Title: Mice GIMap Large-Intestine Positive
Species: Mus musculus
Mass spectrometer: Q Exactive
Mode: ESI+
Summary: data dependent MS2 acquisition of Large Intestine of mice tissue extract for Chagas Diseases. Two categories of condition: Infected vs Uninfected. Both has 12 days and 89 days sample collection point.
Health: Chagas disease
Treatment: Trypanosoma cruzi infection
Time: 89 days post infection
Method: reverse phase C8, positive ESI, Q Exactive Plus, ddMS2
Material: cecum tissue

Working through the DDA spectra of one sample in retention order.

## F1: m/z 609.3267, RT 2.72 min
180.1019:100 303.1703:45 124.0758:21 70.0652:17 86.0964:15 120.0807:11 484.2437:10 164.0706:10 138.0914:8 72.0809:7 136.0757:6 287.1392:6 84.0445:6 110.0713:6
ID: Ion C33H45N4O7+, likely [M+H]+ of C33H44N4O7; structure open. Class: Tetrapyrroles and derivatives.
Assigned peaks: 484.2437: C26H34N3O6+; 303.1703: C17H23N2O3+; 287.1392: C16H19N2O3+; 180.1019: C10H14NO2+; 164.0706: C9H10NO2+; 138.0914: C8H12NO+; 136.0757: C8H10NO+; 124.0758: C7H10NO+; 120.0807: C8H10N+; 110.0713: C5H8N3+; 86.0964: C5H12N+; 84.0445: C4H6NO+; 72.0809: C4H10N+; 70.0652: C4H8N+
Candidates for C33H44N4O7 [M+H]+, with the chance of each: CCC1=C(C)C(Cc2[nH]c(Cc3[nH]c(CC4NC(=O)C(C)=C4CCO)c(C)c3CCC(=O)O)c(CCC(=O)O)c2C)NC1=O (0.30); CC=C1C(=O)NC(Cc2[nH]c(Cc3[nH]c(=CC4NC(=O)C(C)C4CC)c(=CO)c3CCC(=O)O)c(CCC(=O)O)c2C)C1C (0.05); none of these (0.65)

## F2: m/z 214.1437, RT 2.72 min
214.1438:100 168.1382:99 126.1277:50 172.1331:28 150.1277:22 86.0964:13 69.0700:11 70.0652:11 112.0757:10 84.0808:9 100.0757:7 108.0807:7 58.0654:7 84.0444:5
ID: Ion C11H20NO3+, likely [M+H]+ of C11H19NO3; structure open. Class: Carboxylic acids and derivatives.
Assigned peaks: 214.1438: C11H20NO3+ precursor; 172.1331: C9H18NO2+; 168.1382: C10H18NO+; 150.1277: C10H16N+; 126.1277: C8H16N+; 112.0757: C6H10NO+; 108.0807: C7H10N+; 100.0757: C5H10NO+; 86.0964: C5H12N+; 84.0808: C5H10N+; 84.0444: C4H6NO+; 70.0652: C4H8N+; 69.0700: C5H9+; 58.0654: C3H8N+
Candidates for C11H19NO3 [M+H]+, with the chance of each: 4-methyl-2-[[(Z)-4-oxopent-2-en-2-yl]amino]pentanoic acid, CC(=O)C=C(C)NC(CC(C)C)C(=O)O (0.30); CCC(C)C(NC(C)=CC(C)=O)C(=O)O (in silico) (0.03); none of these (0.67)

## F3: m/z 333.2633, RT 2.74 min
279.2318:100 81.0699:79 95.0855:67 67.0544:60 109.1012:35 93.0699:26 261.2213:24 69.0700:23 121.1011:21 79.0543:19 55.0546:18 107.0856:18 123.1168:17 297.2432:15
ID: Ion C18H37O5+, likely [M+H]+ of C18H36O5; structure open.
Assigned peaks: 297.2432: C18H33O3+; 279.2318: C18H31O2+; 261.2213: C18H29O+; 123.1168: C9H15+; 121.1011: C9H13+; 109.1012: C8H13+; 107.0856: C8H11+; 95.0855: C7H11+; 93.0699: C7H9+; 81.0699: C6H9+; 79.0543: C6H7+; 69.0700: C5H9+; 67.0544: C5H7+; 55.0546: C4H7+
Candidates for C18H36O5 [M+H]+, with the chance of each: CCCCCC(O)C(O)CC(O)CCCCCCCCC(=O)O (in silico) (0.05); 9,10,13-trihydroxystearic acid, CCCCCC(O)CCC(O)C(O)CCCCCCCC(=O)O (0.04); 9,12,13-trihydroxyoctadecanoic acid, CCCCCC(O)C(O)CCC(O)CCCCCCCC(=O)O (in silico) (0.03); none of these (0.88)

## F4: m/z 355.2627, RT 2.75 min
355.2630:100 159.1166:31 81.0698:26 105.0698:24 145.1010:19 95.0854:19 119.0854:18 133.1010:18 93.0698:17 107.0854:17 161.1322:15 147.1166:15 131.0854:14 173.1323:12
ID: The ion is C24H35O2+. Class: Steroids and steroid derivatives.
Assigned peaks: 355.2630: C24H35O2+ precursor; 173.1323: C13H17+; 161.1322: C12H17+; 159.1166: C12H15+; 147.1166: C11H15+; 145.1010: C11H13+; 133.1010: C10H13+; 131.0854: C10H11+; 119.0854: C9H11+; 107.0854: C8H11+; 105.0698: C8H9+; 95.0854: C7H11+; 93.0698: C7H9+; 81.0698: C6H9+

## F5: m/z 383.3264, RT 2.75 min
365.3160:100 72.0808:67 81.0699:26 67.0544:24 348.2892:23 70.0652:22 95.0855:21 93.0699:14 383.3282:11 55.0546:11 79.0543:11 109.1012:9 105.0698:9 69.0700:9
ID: Ion C22H43N2O3+, likely [M+H]+ of C22H42N2O3; structure open.
Assigned peaks: 383.3282: C22H43N2O3+ precursor; 365.3160: C22H41N2O2+; 348.2892: C22H38NO2+; 109.1012: C8H13+; 105.0698: C8H9+; 95.0855: C7H11+; 93.0699: C7H9+; 81.0699: C6H9+; 79.0543: C6H7+; 72.0808: C4H10N+; 70.0652: C4H8N+; 69.0700: C5H9+; 67.0544: C5H7+; 55.0546: C4H7+

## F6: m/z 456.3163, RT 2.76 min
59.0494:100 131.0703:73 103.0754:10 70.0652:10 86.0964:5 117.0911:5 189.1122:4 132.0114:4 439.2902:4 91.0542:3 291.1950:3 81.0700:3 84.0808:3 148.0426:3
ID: Ion C21H46NO9+, likely [M+NH4]+ of C21H42O9; structure open.
Assigned peaks: 189.1122: C9H17O4+; 131.0703: C6H11O3+; 117.0911: C6H13O2+; 103.0754: C5H11O2+; 59.0494: C3H7O+
Candidates for C21H42O9 [M+NH4]+, with the chance of each: CC(O)COC(C)COC(C)COC(C)COC(C)COC(C)COC(C)C(=O)O (in silico) (0.17); CC(O)COC(C)COC(C)COC(C)COC(C)COC(C)COCCC(=O)O (0.05); none of these (0.78)

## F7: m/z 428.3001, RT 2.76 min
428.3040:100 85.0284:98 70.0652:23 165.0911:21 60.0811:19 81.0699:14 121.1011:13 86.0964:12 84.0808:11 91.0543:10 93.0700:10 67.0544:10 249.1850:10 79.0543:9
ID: Fragments are those of a acylcarnitine. Mass fits CAR 16:2;O2, C23H41NO6, as [M+H]+.
Assigned peaks: 428.3040: C23H42NO6+ precursor; 249.1850: C16H25O2+; 165.0911: C10H13O2+; 121.1011: C9H13+; 93.0700: C7H9+; 91.0543: C7H7+; 86.0964: C5H12N+; 85.0284: C4H5O2+; 84.0808: C5H10N+; 81.0699: C6H9+; 79.0543: C6H7+; 70.0652: C4H8N+; 67.0544: C5H7+; 60.0811: C3H10N+

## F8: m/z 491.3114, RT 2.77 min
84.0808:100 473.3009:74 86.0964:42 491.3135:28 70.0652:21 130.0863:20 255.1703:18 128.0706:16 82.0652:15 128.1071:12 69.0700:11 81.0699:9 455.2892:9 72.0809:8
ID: The ion is C27H43N2O6+.
Assigned peaks: 491.3135: C27H43N2O6+ precursor; 473.3009: C27H41N2O5+; 455.2892: C27H39N2O4+; 255.1703: C13H23N2O3+; 130.0863: C6H12NO2+; 128.1071: C7H14NO+; 128.0706: C6H10NO2+; 86.0964: C5H12N+; 84.0808: C5H10N+; 82.0652: C5H8N+; 81.0699: C6H9+; 72.0809: C4H10N+; 70.0652: C4H8N+; 69.0700: C5H9+

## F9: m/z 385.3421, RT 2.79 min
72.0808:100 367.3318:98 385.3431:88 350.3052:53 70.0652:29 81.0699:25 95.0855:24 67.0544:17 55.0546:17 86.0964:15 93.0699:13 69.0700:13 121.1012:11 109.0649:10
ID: Ion C22H45N2O3+, likely [M+H]+ of C22H44N2O3; structure open. Class: Fatty Acyls.
Assigned peaks: 385.3431: C22H45N2O3+ precursor; 367.3318: C22H43N2O2+; 350.3052: C22H40NO2+; 121.1012: C9H13+; 109.0649: C7H9O+; 95.0855: C7H11+; 93.0699: C7H9+; 86.0964: C5H12N+; 81.0699: C6H9+; 72.0808: C4H10N+; 70.0652: C4H8N+; 69.0700: C5H9+; 67.0544: C5H7+; 55.0546: C4H7+

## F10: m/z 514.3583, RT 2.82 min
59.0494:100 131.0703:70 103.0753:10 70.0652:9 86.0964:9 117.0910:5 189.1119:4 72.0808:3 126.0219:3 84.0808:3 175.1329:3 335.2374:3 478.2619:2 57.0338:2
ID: Ion C24H52NO10+, likely [M+NH4]+ of C24H48O10; structure open.
Assigned peaks: 189.1119: C9H17O4+; 131.0703: C6H11O3+; 117.0910: C6H13O2+; 103.0753: C5H11O2+; 59.0494: C3H7O+
Candidates for C24H48O10 [M+NH4]+, with the chance of each: CC(O)COC(C)COC(C)COC(C)COC(C)COC(C)COC(C)COC(C)C(=O)O (in silico) (0.16); CC(O)COC(C)COC(C)COC(C)C(=O)OC(C)COC(C)COC(C)COC(C)CO (0.08); CC(O)COC(C)COC(C)COC(C)COC(C)COC(C)COC(C)COCCC(=O)O (0.04); none of these (0.72)

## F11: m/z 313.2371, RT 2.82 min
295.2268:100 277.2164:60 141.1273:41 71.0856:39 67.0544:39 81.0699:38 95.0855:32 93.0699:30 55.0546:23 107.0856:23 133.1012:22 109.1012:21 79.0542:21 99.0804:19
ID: Level 3: related to FA 18:3;O, with +H2O (+18.0106 Da). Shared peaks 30, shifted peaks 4. That gives C18H33O4+. The scaffold is a hypothesis.
Assigned peaks: 295.2268: C18H31O3+; 277.2164: C18H29O2+; 141.1273: C9H17O+; 133.1012: C10H13+; 109.1012: C8H13+; 107.0856: C8H11+; 99.0804: C6H11O+; 95.0855: C7H11+; 93.0699: C7H9+; 81.0699: C6H9+; 79.0542: C6H7+; 71.0856: C5H11+; 67.0544: C5H7+; 55.0546: C4H7+

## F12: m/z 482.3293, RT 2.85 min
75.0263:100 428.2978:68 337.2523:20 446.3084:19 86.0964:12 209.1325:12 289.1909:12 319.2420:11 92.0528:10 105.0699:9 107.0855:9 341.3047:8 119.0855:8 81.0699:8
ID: Ion C27H48NO4S+, likely [M+H]+ of C27H47NO4S; structure open.
Assigned peaks: 446.3084: C27H44NO2S+; 428.2978: C27H42NOS+; 341.3047: C21H41O3+; 337.2523: C24H33O+; 319.2420: C24H31+; 209.1325: C16H17+; 119.0855: C9H11+; 107.0855: C8H11+; 105.0699: C8H9+; 92.0528: C3H10NS+; 86.0964: C5H12N+; 81.0699: C6H9+; 75.0263: C3H7S+
Candidates for C27H47NO4S [M+H]+, with the chance of each: CSCCNC(=O)CCC(C)C1CCC2C3C(O)CC4CC(O)CCC4(C)C3CC(O)C12C (0.45); CSCCNC(=O)CCC(C)C1CCC2C3C(O)C(O)C4CC(O)CCC4(C)C3CCC12C (0.14); CSCCNC(=O)CCC(C)C1C(O)CC2C3C(O)CC4CC(O)CCC4(C)C3CCC21C (in silico) (0.03); none of these (0.38)

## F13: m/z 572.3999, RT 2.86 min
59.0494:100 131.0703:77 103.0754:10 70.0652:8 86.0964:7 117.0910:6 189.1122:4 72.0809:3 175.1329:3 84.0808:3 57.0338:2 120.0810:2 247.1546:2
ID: Ion C27H58NO11+, likely [M+NH4]+ of C27H54O11; structure open.
Assigned peaks: 189.1122: C9H17O4+; 131.0703: C6H11O3+; 117.0910: C6H13O2+; 103.0754: C5H11O2+; 59.0494: C3H7O+
Candidates for C27H54O11 [M+NH4]+, with the chance of each: CC(O)COC(C)COC(C)COC(C)COC(C)COC(C)COC(C)COC(C)COC(C)C(=O)O (in silico) (0.10); CC(O)COC(C)COC(C)COC(C)C(=O)OC(C)COC(C)COC(C)COC(C)COC(C)CO (0.08); CC(O)COC(C)COC(C)COC(C)COC(C)COC(C)COC(C)COC(C)COCCC(=O)O (0.07); none of these (0.75)

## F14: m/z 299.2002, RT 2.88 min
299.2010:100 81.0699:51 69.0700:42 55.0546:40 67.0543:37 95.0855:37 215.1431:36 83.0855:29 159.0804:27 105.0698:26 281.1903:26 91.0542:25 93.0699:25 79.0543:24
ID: Ion formula probably C20H27O2+.
Assigned peaks: 299.2010: C20H27O2+ precursor; 281.1903: C20H25O+; 215.1431: C15H19O+; 159.0804: C11H11O+; 105.0698: C8H9+; 95.0855: C7H11+; 93.0699: C7H9+; 91.0542: C7H7+; 83.0855: C6H11+; 81.0699: C6H9+; 79.0543: C6H7+; 69.0700: C5H9+; 67.0543: C5H7+; 55.0546: C4H7+

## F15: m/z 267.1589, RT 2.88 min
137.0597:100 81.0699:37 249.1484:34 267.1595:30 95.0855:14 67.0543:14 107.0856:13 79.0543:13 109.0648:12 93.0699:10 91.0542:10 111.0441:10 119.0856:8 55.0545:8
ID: The ion is C15H23O4+.
Assigned peaks: 267.1595: C15H23O4+ precursor; 249.1484: C15H21O3+; 137.0597: C8H9O2+; 119.0856: C9H11+; 111.0441: C6H7O2+; 109.0648: C7H9O+; 107.0856: C8H11+; 95.0855: C7H11+; 93.0699: C7H9+; 91.0542: C7H7+; 81.0699: C6H9+; 79.0543: C6H7+; 67.0543: C5H7+; 55.0545: C4H7+

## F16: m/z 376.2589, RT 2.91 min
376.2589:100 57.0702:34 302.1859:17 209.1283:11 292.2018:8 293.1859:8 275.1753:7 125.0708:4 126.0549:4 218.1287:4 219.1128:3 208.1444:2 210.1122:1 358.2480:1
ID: The ion is C21H34N3O3+.
Assigned peaks: 376.2589: C21H34N3O3+ precursor; 302.1859: C17H24N3O2+; 293.1859: C16H25N2O3+; 292.2018: C16H26N3O2+; 275.1753: C16H23N2O2+; 219.1128: C12H15N2O2+; 218.1287: C12H16N3O+; 209.1283: C11H17N2O2+; 208.1444: C11H18N3O+; 126.0549: C6H8NO2+; 125.0708: C6H9N2O+; 57.0702: C4H9+

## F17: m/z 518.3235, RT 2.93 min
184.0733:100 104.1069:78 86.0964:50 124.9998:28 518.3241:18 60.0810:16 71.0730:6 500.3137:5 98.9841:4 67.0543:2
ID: The ion is C24H50NNaO7P+. Class: Glycerophospholipids. Another ion of the same compound would help confirm this.
Assigned peaks: 518.3241: C24H50NNaO7P+ precursor; 104.1069: C5H14NO+; 86.0964: C5H12N+; 60.0810: C3H10N+

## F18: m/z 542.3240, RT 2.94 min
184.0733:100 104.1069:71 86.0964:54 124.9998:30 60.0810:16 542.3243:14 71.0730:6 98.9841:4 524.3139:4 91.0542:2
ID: The ion is C26H50NNaO7P+. Another ion of the same compound would help confirm this.
Assigned peaks: 542.3243: C26H50NNaO7P+ precursor; 104.1069: C5H14NO+; 86.0964: C5H12N+; 60.0810: C3H10N+

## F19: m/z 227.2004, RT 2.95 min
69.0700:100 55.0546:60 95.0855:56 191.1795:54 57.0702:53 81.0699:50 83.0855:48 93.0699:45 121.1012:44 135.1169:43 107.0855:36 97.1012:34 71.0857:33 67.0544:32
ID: C14H26O2, seen as [M+H]+: FA 14:1.
Assigned peaks: 191.1795: C14H23+; 121.1012: C9H13+; 107.0855: C8H11+; 97.1012: C7H13+; 95.0855: C7H11+; 93.0699: C7H9+; 83.0855: C6H11+; 81.0699: C6H9+; 71.0857: C5H11+; 69.0700: C5H9+; 67.0544: C5H7+; 57.0702: C4H9+; 55.0546: C4H7+

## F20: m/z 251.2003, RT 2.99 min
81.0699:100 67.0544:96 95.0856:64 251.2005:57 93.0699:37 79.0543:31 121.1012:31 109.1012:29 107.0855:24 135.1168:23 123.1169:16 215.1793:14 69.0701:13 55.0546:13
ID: The ion is C16H27O2+. Class: Fatty Acyls.
Assigned peaks: 251.2005: C16H27O2+ precursor; 215.1793: C16H23+; 135.1168: C10H15+; 123.1169: C9H15+; 121.1012: C9H13+; 109.1012: C8H13+; 107.0855: C8H11+; 95.0856: C7H11+; 93.0699: C7H9+; 81.0699: C6H9+; 79.0543: C6H7+; 69.0701: C5H9+; 67.0544: C5H7+; 55.0546: C4H7+

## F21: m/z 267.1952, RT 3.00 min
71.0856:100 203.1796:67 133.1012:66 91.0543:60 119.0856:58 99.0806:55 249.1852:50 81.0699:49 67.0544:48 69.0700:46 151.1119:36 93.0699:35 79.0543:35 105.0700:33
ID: Level 3: related to FA 18:3;O, with -C2H4 (-28.0313 Da). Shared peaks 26, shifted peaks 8. That gives C16H26O3 ([M+H]+). Probably C2H4 fewer (chain two carbons shorter); the site is not known. The formula is firmer than the structure.
Assigned peaks: 249.1852: C16H25O2+; 151.1119: C10H15O+; 133.1012: C10H13+; 119.0856: C9H11+; 105.0700: C8H9+; 99.0806: C6H11O+; 93.0699: C7H9+; 91.0543: C7H7+; 81.0699: C6H9+; 79.0543: C6H7+; 71.0856: C5H11+; 69.0700: C5H9+; 67.0544: C5H7+

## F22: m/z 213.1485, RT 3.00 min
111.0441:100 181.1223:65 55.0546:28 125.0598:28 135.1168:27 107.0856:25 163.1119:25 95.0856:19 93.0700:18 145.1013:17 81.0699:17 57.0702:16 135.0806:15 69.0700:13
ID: The ion is C12H21O3+.
Assigned peaks: 181.1223: C11H17O2+; 163.1119: C11H15O+; 145.1013: C11H13+; 135.1168: C10H15+; 135.0806: C9H11O+; 125.0598: C7H9O2+; 111.0441: C6H7O2+; 107.0856: C8H11+; 95.0856: C7H11+; 93.0700: C7H9+; 81.0699: C6H9+; 69.0700: C5H9+; 57.0702: C4H9+; 55.0546: C4H7+

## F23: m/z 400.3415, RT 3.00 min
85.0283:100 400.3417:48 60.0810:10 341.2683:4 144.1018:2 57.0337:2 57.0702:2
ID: The ion is C23H46NO4+. Class: Fatty Acyls.
Assigned peaks: 400.3417: C23H46NO4+ precursor; 85.0283: C4H5O2+; 60.0810: C3H10N+

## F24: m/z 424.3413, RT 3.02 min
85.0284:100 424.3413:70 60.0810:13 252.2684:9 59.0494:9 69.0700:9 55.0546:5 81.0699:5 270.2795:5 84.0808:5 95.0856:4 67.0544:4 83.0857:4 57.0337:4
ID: The ion is C25H46NO4+. Class: Fatty Acyls.
Assigned peaks: 424.3413: C25H46NO4+ precursor; 270.2795: C17H36NO+; 252.2684: C17H34N+; 95.0856: C7H11+; 85.0284: C4H5O2+; 84.0808: C5H10N+; 81.0699: C6H9+; 69.0700: C5H9+; 60.0810: C3H10N+; 59.0494: C3H7O+; 55.0546: C4H7+

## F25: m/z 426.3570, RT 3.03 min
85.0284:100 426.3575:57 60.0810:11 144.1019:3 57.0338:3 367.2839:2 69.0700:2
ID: The ion is C25H48NO4+. Class: Fatty Acyls.
Assigned peaks: 426.3575: C25H48NO4+ precursor; 85.0284: C4H5O2+; 60.0810: C3H10N+

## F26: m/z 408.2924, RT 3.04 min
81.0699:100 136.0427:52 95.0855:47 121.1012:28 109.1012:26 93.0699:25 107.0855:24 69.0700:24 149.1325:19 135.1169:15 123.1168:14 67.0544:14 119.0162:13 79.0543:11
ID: Ion C24H42NO2S+, likely [M+H]+ of C24H41NO2S; structure open. Class: Prenol lipids.
Assigned peaks: 149.1325: C11H17+; 136.0427: C4H10NO2S+; 135.1169: C10H15+; 123.1168: C9H15+; 121.1012: C9H13+; 119.0162: C4H7O2S+; 109.1012: C8H13+; 107.0855: C8H11+; 95.0855: C7H11+; 93.0699: C7H9+; 81.0699: C6H9+; 79.0543: C6H7+; 69.0700: C5H9+; 67.0544: C5H7+
Candidates for C24H41NO2S [M+H]+, with the chance of each: COC(=O)C(N)CSCC=C(C)CCC=C(C)CCC=C(C)CCC=C(C)C (0.37); COC(=O)C(CS)NCC=C(C)CCC=C(C)CCC=C(C)CCC=C(C)C (0.04); COC(=O)C(N)CSC(C=C(C)CCC=C(C)C)CC=C(C)CCC=C(C)C (0.03); none of these (0.56)

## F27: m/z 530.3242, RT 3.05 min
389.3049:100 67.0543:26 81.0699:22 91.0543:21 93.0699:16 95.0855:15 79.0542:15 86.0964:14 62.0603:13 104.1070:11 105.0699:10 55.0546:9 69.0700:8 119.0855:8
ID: LPE 22:4, C27H48NO7P, [M+H]+; lysophosphatidylethanolamine by its class-specific fragments. The chain is known only by its carbons and double bonds.
Assigned peaks: 389.3049: C25H41O3+; 119.0855: C9H11+; 105.0699: C8H9+; 95.0855: C7H11+; 93.0699: C7H9+; 91.0543: C7H7+; 81.0699: C6H9+; 79.0542: C6H7+; 69.0700: C5H9+; 67.0543: C5H7+; 62.0603: C2H8NO+; 55.0546: C4H7+

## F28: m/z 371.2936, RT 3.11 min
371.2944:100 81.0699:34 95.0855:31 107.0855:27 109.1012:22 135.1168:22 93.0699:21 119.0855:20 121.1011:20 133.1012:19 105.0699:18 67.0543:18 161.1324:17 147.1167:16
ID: The ion is C25H39O2+. Class: Steroids and steroid derivatives.
Assigned peaks: 371.2944: C25H39O2+ precursor; 161.1324: C12H17+; 147.1167: C11H15+; 135.1168: C10H15+; 133.1012: C10H13+; 121.1011: C9H13+; 119.0855: C9H11+; 109.1012: C8H13+; 107.0855: C8H11+; 105.0699: C8H9+; 95.0855: C7H11+; 93.0699: C7H9+; 81.0699: C6H9+; 67.0543: C5H7+

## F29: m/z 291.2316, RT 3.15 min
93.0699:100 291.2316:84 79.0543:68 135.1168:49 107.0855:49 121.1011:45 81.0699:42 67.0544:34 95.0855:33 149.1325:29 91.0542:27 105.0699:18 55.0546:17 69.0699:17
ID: The ion is C19H31O2+.
Assigned peaks: 291.2316: C19H31O2+ precursor; 149.1325: C11H17+; 135.1168: C10H15+; 121.1011: C9H13+; 107.0855: C8H11+; 105.0699: C8H9+; 95.0855: C7H11+; 93.0699: C7H9+; 91.0542: C7H7+; 81.0699: C6H9+; 79.0543: C6H7+; 69.0699: C5H9+; 67.0544: C5H7+; 55.0546: C4H7+

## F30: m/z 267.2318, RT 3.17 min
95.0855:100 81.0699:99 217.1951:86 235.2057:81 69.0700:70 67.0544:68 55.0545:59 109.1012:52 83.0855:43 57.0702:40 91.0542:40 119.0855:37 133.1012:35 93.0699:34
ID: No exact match. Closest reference: FA 18:1;O methyl ester ([M+H-H2O]+ 295.2632), shifted by -28.0313 (-C2H4). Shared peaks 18, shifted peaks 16. Ion formula C17H31O2+. The link is tentative.
Assigned peaks: 235.2057: C16H27O+; 217.1951: C16H25+; 133.1012: C10H13+; 119.0855: C9H11+; 109.1012: C8H13+; 95.0855: C7H11+; 93.0699: C7H9+; 91.0542: C7H7+; 83.0855: C6H11+; 81.0699: C6H9+; 69.0700: C5H9+; 67.0544: C5H7+; 57.0702: C4H9+; 55.0545: C4H7+

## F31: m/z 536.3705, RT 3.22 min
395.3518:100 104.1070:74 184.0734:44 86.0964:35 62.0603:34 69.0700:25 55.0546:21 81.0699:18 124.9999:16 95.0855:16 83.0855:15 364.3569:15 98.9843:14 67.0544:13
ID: The ion is C27H55NO7P+. Class: Glycerophospholipids.
Assigned peaks: 395.3518: C25H47O3+; 364.3569: C24H46NO+; 184.0734: C5H15NO4P+; 124.9999: C2H6O4P+; 104.1070: C5H14NO+; 98.9843: H4O4P+; 95.0855: C7H11+; 86.0964: C5H12N+; 83.0855: C6H11+; 81.0699: C6H9+; 69.0700: C5H9+; 67.0544: C5H7+; 62.0603: C2H8NO+; 55.0546: C4H7+

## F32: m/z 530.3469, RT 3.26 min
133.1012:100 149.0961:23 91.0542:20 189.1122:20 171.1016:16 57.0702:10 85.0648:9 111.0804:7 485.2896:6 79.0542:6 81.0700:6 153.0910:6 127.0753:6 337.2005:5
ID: Ion C31H48NO6+, likely [M+NH4]+ of C31H44O6; structure open. Class: Benzene and substituted derivatives.
Assigned peaks: 485.2896: C29H41O6+; 337.2005: C19H29O5+; 189.1122: C9H17O4+; 171.1016: C9H15O3+; 153.0910: C9H13O2+; 149.0961: C10H13O+; 133.1012: C10H13+; 127.0753: C7H11O2+; 111.0804: C7H11O+; 91.0542: C7H7+; 85.0648: C5H9O+; 81.0700: C6H9+; 79.0542: C6H7+; 57.0702: C4H9+

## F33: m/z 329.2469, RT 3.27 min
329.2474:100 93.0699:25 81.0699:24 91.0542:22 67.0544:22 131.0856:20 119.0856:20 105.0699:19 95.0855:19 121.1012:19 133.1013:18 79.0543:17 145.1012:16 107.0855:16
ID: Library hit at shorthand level: FA 22:6 | C22H32O2 | [M+H]+. Belongs to fatty acid.
Assigned peaks: 329.2474: C22H33O2+ precursor; 145.1012: C11H13+; 133.1013: C10H13+; 131.0856: C10H11+; 121.1012: C9H13+; 119.0856: C9H11+; 107.0855: C8H11+; 105.0699: C8H9+; 95.0855: C7H11+; 93.0699: C7H9+; 91.0542: C7H7+; 81.0699: C6H9+; 79.0543: C6H7+; 67.0544: C5H7+
